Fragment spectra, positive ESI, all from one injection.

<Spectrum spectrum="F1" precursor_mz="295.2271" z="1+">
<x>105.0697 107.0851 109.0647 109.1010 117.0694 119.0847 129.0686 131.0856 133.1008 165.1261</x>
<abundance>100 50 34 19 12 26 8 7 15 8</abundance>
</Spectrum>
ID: Composition C18H31O3+; not identified further. tR 719 s.
Annotated peaks: 105.0697 C8H9+ | 107.0851 C8H11+ | 109.0647 C7H9O+ | 109.1010 C8H13+ | 117.0694 C9H9+ | 119.0847 C9H11+ | 129.0686 C10H9+ | 131.0856 C10H11+ | 165.1261 C11H17O+

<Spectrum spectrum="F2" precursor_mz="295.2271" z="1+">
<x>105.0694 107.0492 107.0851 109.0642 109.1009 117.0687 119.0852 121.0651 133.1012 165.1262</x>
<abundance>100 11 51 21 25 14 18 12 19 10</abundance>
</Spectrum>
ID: Likely formula C18H30O3 ([M+H]+, ion C18H31O3+). tR 718 s.
Annotated peaks: 105.0694 C8H9+ | 107.0492 C7H7O+ | 107.0851 C8H11+ | 109.0642 C7H9O+ | 109.1009 C8H13+ | 117.0687 C9H9+ | 119.0852 C9H11+ | 121.0651 C8H9O+ | 165.1262 C11H17O+

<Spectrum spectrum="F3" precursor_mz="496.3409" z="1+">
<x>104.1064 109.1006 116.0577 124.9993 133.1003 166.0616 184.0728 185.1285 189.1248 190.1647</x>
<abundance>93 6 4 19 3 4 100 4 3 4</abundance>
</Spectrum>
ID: [M+H]+ of LPC 16:0, C24H50NO7P (rule-based lipid annotation). The spectrum gives chain length, not branching or attachment site. tR 715 s.
Annotated peaks: 104.1064 C5H14NO+ | 109.1006 C8H13+ | 124.9993 C2H6O4P+ | 166.0616 C5H13NO3P+ | 184.0728 C5H15NO4P+

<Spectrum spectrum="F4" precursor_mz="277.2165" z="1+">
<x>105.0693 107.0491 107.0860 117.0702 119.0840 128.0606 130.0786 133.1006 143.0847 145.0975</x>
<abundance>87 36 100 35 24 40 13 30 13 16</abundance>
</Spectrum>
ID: Composition C18H29O2+; not identified further. Likely class: Prenol lipids. tR 717 s.
Annotated peaks: 105.0693 C8H9+ | 107.0491 C7H7O+ | 107.0860 C8H11+ | 117.0702 C9H9+ | 143.0847 C11H11+

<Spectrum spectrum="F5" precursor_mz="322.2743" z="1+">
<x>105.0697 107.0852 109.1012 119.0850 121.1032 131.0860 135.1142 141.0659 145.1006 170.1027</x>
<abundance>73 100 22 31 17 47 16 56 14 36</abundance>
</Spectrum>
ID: Composition C20H36NO2+; not identified further. tR 719 s.
Annotated peaks: 105.0697 C8H9+ | 107.0852 C8H11+ | 109.1012 C8H13+ | 119.0850 C9H11+ | 131.0860 C10H11+ | 145.1006 C11H13+

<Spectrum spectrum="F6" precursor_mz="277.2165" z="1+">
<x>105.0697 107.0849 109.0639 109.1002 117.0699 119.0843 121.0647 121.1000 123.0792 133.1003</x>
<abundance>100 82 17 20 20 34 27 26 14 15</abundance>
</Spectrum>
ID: Composition C18H29O2+; not identified further. Likely class: Prenol lipids. tR 718 s.
Annotated peaks: 105.0697 C8H9+ | 107.0849 C8H11+ | 109.0639 C7H9O+ | 109.1002 C8H13+ | 117.0699 C9H9+ | 119.0843 C9H11+ | 121.0647 C8H9O+ | 123.0792 C8H11O+

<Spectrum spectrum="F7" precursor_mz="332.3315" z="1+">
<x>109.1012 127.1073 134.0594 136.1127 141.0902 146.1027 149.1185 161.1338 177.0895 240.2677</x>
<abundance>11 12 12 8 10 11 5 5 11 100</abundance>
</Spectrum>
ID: [M]+ of C23H42N: Benzyl-dimethyl-tetradecylammonium, CCCCCCCCCCCCCC[N+](C)(C)Cc1ccccc1, or an isomer much like it. Likely class: Benzene and substituted derivatives. tR 716 s.
Possible structures for C23H42N [M]+ (probability): Benzyl-dimethyl-tetradecylammonium, CCCCCCCCCCCCCC[N+](C)(C)Cc1ccccc1: 0.43 | none of these: 0.57
Annotated peaks: 109.1012 C8H13+ | 240.2677 C16H34N+

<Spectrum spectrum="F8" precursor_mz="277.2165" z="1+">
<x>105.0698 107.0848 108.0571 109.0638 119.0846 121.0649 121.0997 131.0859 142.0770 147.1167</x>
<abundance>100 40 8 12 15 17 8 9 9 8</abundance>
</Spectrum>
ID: Composition C18H29O2+; not identified further. Likely class: Prenol lipids. tR 718 s.
Annotated peaks: 105.0698 C8H9+ | 107.0848 C8H11+ | 109.0638 C7H9O+ | 119.0846 C9H11+ | 121.0649 C8H9O+ | 131.0859 C10H11+ | 147.1167 C11H15+

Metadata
Sample origin: Oldenlandia diffusa
Acquired on: 6545 Q-TOF LC/MS
Preparation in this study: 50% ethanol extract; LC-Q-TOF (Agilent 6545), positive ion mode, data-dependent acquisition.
Extract: 50% ethanol
Material: herbal medicine (traditional Chinese medicine) extract
Title: TCM BHSSC 50% EtOH extract Positive ion data
Accession: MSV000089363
